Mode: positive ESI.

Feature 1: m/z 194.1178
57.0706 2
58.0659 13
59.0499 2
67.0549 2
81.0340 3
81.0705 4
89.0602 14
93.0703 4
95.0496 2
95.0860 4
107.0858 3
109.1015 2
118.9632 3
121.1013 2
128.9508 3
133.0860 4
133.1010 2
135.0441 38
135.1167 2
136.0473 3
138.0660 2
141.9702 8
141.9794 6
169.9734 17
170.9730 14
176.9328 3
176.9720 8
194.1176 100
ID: C11H16NO2+; most likely C11H15NO2 as [M+H]+. No structure assigned. Estimated probability 0.93. Elutes at 1.8 min.
Fragment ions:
57.0706 = C4H9+
58.0659 = C3H8N+
59.0499 = C3H7O+
67.0549 = C5H7+
81.0340 = C5H5O+
81.0705 = C6H9+
93.0703 = C7H9+
95.0496 = C6H7O+
95.0860 = C7H11+
107.0858 = C8H11+
109.1015 = C8H13+
121.1013 = C9H13+
133.1010 = C10H13+
135.0441 = C8H7O2+
135.1167 = C10H15+
194.1176 = C11H16NO2+ (precursor)

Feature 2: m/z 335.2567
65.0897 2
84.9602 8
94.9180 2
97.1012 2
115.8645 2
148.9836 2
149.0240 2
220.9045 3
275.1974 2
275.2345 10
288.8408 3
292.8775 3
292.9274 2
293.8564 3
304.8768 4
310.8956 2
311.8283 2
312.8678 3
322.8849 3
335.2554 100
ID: Not annotated. Elutes at 1.8 min.

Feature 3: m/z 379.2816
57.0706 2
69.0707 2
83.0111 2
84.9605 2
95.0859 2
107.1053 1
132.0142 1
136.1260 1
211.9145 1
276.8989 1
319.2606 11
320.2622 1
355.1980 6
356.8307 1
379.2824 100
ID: C21H40NaO4+; most likely C21H40O4 as [M+Na]+. No structure assigned. Estimated probability 0.94. Elutes at 1.9 min.
Chance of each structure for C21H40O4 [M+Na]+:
methyl 9-acetyloxyoctadecanoate, CCCCCCCCCC(CCCCCCCC(=O)OC)OC(C)=O: 0.13
methyl 6-acetyloxyoctadecanoate, CCCCCCCCCCCCC(CCCCC(=O)OC)OC(C)=O: 0.13
methyl 3-acetyloxyoctadecanoate, CCCCCCCCCCCCCCCC(CC(=O)OC)OC(C)=O: 0.08
methyl 10-acetyloxyoctadecanoate, CCCCCCCCC(CCCCCCCCC(=O)OC)OC(C)=O: 0.08
methyl 17-acetyloxyoctadecanoate, COC(=O)CCCCCCCCCCCCCCCC(C)OC(C)=O: 0.05
something else: 0.53
Fragment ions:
57.0706 = C4H9+
69.0707 = C5H9+
83.0111 = C2H4NaO2+
95.0859 = C7H11+
319.2606 = C19H36NaO2+
379.2824 = C21H40NaO4+ (precursor)

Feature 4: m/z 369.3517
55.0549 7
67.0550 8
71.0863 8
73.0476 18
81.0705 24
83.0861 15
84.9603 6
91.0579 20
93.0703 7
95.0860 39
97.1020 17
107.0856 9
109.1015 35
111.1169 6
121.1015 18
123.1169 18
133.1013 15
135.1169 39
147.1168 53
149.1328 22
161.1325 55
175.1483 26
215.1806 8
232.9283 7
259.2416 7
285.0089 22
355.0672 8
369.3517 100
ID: Composition C27H45+; not identified further. Class: Steroids and steroid derivatives. Estimated probability 1.00. Elutes at 2.0 min.
Fragment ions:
55.0549 = C4H7+
67.0550 = C5H7+
71.0863 = C5H11+
81.0705 = C6H9+
83.0861 = C6H11+
93.0703 = C7H9+
95.0860 = C7H11+
97.1020 = C7H13+
107.0856 = C8H11+
109.1015 = C8H13+
111.1169 = C8H15+
121.1015 = C9H13+
123.1169 = C9H15+
133.1013 = C10H13+
135.1169 = C10H15+
147.1168 = C11H15+
149.1328 = C11H17+
161.1325 = C12H17+
175.1483 = C13H19+
215.1806 = C16H23+
259.2416 = C19H31+
369.3517 = C27H45+ (precursor)

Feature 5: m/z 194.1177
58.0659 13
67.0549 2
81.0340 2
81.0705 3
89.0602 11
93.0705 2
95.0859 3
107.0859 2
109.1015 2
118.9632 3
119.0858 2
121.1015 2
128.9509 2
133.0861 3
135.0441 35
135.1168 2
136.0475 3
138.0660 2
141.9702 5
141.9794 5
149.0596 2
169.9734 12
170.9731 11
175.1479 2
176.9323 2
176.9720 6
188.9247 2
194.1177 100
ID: C11H16NO2+; most likely C11H15NO2 as [M+H]+. No structure assigned. Estimated probability 0.96. Elutes at 2.0 min.
Chance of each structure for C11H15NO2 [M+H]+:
CNC(C)Cc1cccc(C(=O)O)c1 (in silico): 0.11
1,3-Benzodioxolylbutanamine, CCC(N)Cc1ccc2c(c1)OCO2: 0.08
something else: 0.81
Fragment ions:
58.0659 = C3H8N+
67.0549 = C5H7+
81.0340 = C5H5O+
81.0705 = C6H9+
93.0705 = C7H9+
95.0859 = C7H11+
107.0859 = C8H11+
109.1015 = C8H13+
119.0858 = C9H11+
121.1015 = C9H13+
135.0441 = C8H7O2+
135.1168 = C10H15+
149.0596 = C9H9O2+
194.1177 = C11H16NO2+ (precursor)

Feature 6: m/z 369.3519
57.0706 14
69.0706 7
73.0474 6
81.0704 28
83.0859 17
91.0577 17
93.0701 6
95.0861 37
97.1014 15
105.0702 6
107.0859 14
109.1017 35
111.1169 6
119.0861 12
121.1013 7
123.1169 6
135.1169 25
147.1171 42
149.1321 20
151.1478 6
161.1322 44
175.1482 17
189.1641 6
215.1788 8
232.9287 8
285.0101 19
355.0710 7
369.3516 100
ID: Composition C27H45+; not identified further. Class: Steroids and steroid derivatives. Estimated probability 1.00. Elutes at 2.3 min.
Fragment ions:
57.0706 = C4H9+
69.0706 = C5H9+
81.0704 = C6H9+
83.0859 = C6H11+
93.0701 = C7H9+
95.0861 = C7H11+
97.1014 = C7H13+
105.0702 = C8H9+
107.0859 = C8H11+
109.1017 = C8H13+
111.1169 = C8H15+
119.0861 = C9H11+
121.1013 = C9H13+
123.1169 = C9H15+
135.1169 = C10H15+
147.1171 = C11H15+
149.1321 = C11H17+
151.1478 = C11H19+
161.1322 = C12H17+
175.1482 = C13H19+
189.1641 = C14H21+
215.1788 = C16H23+
369.3516 = C27H45+ (precursor)

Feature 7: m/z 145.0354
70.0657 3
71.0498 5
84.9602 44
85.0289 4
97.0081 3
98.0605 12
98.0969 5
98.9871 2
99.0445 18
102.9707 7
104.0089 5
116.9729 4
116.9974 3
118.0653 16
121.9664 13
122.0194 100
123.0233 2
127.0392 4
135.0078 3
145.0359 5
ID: No annotation. Elutes at 2.3 min.

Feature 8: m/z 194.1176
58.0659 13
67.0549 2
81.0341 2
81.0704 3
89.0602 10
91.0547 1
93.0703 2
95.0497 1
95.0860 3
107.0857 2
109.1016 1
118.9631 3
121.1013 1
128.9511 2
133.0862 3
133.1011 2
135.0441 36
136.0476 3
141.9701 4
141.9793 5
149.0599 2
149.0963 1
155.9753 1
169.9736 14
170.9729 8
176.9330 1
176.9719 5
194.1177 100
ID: C11H16NO2+; most likely C11H15NO2 as [M+H]+. No structure assigned. Estimated probability 0.93. Elutes at 2.3 min.
Chance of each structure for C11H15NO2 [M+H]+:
1,3-Benzodioxolylbutanamine, CCC(N)Cc1ccc2c(c1)OCO2: 0.07
CC(N)CCc1ccc2cc1OCO2: 0.07
CNC(C)Cc1cccc(C(=O)O)c1 (in silico): 0.04
something else: 0.82
Fragment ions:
58.0659 = C3H8N+
67.0549 = C5H7+
81.0341 = C5H5O+
81.0704 = C6H9+
93.0703 = C7H9+
95.0497 = C6H7O+
95.0860 = C7H11+
107.0857 = C8H11+
133.1011 = C10H13+
135.0441 = C8H7O2+
149.0599 = C9H9O2+
194.1177 = C11H16NO2+ (precursor)

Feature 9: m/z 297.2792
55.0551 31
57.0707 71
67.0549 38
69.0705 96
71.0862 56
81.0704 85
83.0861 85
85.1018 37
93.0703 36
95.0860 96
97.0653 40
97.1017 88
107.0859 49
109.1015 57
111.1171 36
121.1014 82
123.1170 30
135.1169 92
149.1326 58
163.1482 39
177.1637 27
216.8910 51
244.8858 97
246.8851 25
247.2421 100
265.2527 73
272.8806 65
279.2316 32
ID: Composition C19H37O2+; not identified further. Estimated probability 0.93. Elutes at 2.3 min.
Fragment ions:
55.0551 = C4H7+
57.0707 = C4H9+
67.0549 = C5H7+
69.0705 = C5H9+
71.0862 = C5H11+
81.0704 = C6H9+
83.0861 = C6H11+
85.1018 = C6H13+
93.0703 = C7H9+
95.0860 = C7H11+
97.0653 = C6H9O+
97.1017 = C7H13+
107.0859 = C8H11+
109.1015 = C8H13+
111.1171 = C8H15+
121.1014 = C9H13+
123.1170 = C9H15+
135.1169 = C10H15+
149.1326 = C11H17+
163.1482 = C12H19+
247.2421 = C18H31+
265.2527 = C18H33O+

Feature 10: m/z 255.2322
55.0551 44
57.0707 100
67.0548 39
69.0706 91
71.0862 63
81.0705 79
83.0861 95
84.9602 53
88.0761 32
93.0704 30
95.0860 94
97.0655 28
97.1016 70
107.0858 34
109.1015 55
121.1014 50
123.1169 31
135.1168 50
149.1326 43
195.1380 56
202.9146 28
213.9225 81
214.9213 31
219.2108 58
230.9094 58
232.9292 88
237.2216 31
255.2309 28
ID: Composition C16H31O2+; not identified further. Class: Fatty Acyls. Estimated probability 1.00. Elutes at 2.5 min.
Fragment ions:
55.0551 = C4H7+
57.0707 = C4H9+
67.0548 = C5H7+
69.0706 = C5H9+
71.0862 = C5H11+
81.0705 = C6H9+
83.0861 = C6H11+
93.0704 = C7H9+
95.0860 = C7H11+
97.0655 = C6H9O+
97.1016 = C7H13+
107.0858 = C8H11+
109.1015 = C8H13+
121.1014 = C9H13+
123.1169 = C9H15+
135.1168 = C10H15+
219.2108 = C16H27+
237.2216 = C16H29O+
255.2309 = C16H31O2+ (precursor)

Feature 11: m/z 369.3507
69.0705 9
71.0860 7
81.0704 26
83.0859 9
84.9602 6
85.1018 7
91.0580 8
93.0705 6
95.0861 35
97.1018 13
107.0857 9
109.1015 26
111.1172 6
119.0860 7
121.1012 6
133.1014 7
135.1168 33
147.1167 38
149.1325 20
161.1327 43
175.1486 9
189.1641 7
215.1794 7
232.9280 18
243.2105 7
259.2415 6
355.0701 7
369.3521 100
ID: Composition C27H45+; not identified further. Class: Steroids and steroid derivatives. Estimated probability 1.00. Elutes at 2.5 min.
Fragment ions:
69.0705 = C5H9+
71.0860 = C5H11+
81.0704 = C6H9+
83.0859 = C6H11+
85.1018 = C6H13+
93.0705 = C7H9+
95.0861 = C7H11+
97.1018 = C7H13+
107.0857 = C8H11+
109.1015 = C8H13+
111.1172 = C8H15+
119.0860 = C9H11+
121.1012 = C9H13+
133.1014 = C10H13+
135.1168 = C10H15+
147.1167 = C11H15+
149.1325 = C11H17+
161.1327 = C12H17+
175.1486 = C13H19+
189.1641 = C14H21+
215.1794 = C16H23+
243.2105 = C18H27+
259.2415 = C19H31+
369.3521 = C27H45+ (precursor)

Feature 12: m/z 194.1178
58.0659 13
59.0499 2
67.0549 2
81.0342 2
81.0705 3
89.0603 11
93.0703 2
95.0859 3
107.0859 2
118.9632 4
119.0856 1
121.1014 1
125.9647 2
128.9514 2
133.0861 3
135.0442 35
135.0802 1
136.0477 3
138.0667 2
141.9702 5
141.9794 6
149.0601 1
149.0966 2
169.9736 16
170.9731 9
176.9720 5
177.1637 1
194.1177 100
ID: C11H16NO2+; most likely C11H15NO2 as [M+H]+. No structure assigned. Estimated probability 0.97. Elutes at 2.6 min.
Chance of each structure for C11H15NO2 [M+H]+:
CNC(C)Cc1cccc(C(=O)O)c1 (in silico): 0.09
4-[2-(methylamino)propyl]benzoic acid, CNC(C)Cc1ccc(C(=O)O)cc1: 0.06
something else: 0.85
Fragment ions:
58.0659 = C3H8N+
59.0499 = C3H7O+
67.0549 = C5H7+
81.0342 = C5H5O+
81.0705 = C6H9+
93.0703 = C7H9+
95.0859 = C7H11+
107.0859 = C8H11+
119.0856 = C9H11+
121.1014 = C9H13+
135.0442 = C8H7O2+
149.0601 = C9H9O2+
149.0966 = C10H13O+
194.1177 = C11H16NO2+ (precursor)

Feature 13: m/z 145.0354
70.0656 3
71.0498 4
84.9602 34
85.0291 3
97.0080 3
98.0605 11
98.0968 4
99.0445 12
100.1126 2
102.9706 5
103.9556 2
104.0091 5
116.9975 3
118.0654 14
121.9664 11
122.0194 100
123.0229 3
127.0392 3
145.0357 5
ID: No confident match or formula. Elutes at 2.6 min.

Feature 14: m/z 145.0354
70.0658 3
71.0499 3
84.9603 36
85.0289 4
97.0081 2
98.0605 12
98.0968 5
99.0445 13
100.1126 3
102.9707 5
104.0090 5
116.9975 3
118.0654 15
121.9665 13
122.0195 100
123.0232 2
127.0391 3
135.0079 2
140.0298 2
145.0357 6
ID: Unassigned. Elutes at 2.7 min.

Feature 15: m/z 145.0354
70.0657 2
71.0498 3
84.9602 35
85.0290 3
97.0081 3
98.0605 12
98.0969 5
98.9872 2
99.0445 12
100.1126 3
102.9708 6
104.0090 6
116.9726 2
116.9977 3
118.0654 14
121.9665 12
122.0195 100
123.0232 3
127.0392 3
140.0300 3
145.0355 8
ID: No annotation. Elutes at 2.8 min.

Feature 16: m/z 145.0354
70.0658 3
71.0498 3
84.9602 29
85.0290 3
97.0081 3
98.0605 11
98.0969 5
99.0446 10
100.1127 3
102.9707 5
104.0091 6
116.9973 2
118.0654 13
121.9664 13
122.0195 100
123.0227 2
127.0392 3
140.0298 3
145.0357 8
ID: Not annotated. Elutes at 3.0 min.

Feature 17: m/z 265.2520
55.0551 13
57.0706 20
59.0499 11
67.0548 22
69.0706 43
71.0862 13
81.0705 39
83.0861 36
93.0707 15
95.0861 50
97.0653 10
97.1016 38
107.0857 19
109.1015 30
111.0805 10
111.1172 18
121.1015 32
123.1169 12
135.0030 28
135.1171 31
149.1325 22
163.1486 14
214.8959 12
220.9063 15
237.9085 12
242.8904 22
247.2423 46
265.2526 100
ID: Composition C18H33O+; not identified further. Class: Fatty Acyls. Estimated probability 1.00. Elutes at 3.0 min.
Fragment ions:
55.0551 = C4H7+
57.0706 = C4H9+
59.0499 = C3H7O+
67.0548 = C5H7+
69.0706 = C5H9+
71.0862 = C5H11+
81.0705 = C6H9+
83.0861 = C6H11+
93.0707 = C7H9+
95.0861 = C7H11+
97.0653 = C6H9O+
97.1016 = C7H13+
107.0857 = C8H11+
109.1015 = C8H13+
111.0805 = C7H11O+
111.1172 = C8H15+
121.1015 = C9H13+
123.1169 = C9H15+
135.1171 = C10H15+
149.1325 = C11H17+
163.1486 = C12H19+
247.2423 = C18H31+
265.2526 = C18H33O+ (precursor)

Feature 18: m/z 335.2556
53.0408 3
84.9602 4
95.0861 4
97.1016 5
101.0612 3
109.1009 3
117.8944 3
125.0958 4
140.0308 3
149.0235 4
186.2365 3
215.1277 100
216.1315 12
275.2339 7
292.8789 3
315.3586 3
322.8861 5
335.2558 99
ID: Not annotated. Elutes at 3.2 min.

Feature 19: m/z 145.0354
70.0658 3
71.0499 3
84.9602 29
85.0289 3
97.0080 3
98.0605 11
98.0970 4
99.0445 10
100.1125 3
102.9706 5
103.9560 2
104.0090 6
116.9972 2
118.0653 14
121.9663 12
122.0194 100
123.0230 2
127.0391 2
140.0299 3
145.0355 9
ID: No confident match or formula. Elutes at 3.2 min.

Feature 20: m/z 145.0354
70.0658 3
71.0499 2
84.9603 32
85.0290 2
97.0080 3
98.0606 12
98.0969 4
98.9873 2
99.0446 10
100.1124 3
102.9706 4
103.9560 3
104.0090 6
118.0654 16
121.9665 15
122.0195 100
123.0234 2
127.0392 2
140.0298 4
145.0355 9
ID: Not annotated. Elutes at 3.3 min.

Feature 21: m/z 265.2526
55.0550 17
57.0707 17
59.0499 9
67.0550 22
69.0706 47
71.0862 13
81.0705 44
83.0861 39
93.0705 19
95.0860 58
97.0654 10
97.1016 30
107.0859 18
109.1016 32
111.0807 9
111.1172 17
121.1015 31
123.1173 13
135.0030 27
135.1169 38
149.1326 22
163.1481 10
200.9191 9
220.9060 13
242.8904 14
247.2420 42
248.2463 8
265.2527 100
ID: Composition C18H33O+; not identified further. Class: Fatty Acyls. Estimated probability 1.00. Elutes at 3.4 min.
Fragment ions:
55.0550 = C4H7+
57.0707 = C4H9+
59.0499 = C3H7O+
67.0550 = C5H7+
69.0706 = C5H9+
71.0862 = C5H11+
81.0705 = C6H9+
83.0861 = C6H11+
93.0705 = C7H9+
95.0860 = C7H11+
97.0654 = C6H9O+
97.1016 = C7H13+
107.0859 = C8H11+
109.1016 = C8H13+
111.0807 = C7H11O+
111.1172 = C8H15+
121.1015 = C9H13+
123.1173 = C9H15+
135.1169 = C10H15+
149.1326 = C11H17+
163.1481 = C12H19+
247.2420 = C18H31+
265.2527 = C18H33O+ (precursor)

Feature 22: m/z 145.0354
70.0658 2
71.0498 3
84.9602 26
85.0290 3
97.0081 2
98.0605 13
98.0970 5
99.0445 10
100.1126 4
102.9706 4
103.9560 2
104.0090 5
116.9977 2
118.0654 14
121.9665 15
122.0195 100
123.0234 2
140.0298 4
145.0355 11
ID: Unknown. Elutes at 3.4 min.

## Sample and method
MS platform: Q Exactive
Run type: blank
Method: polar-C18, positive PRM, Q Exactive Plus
Title: Massive UTEP BB Pos PRM 04192019
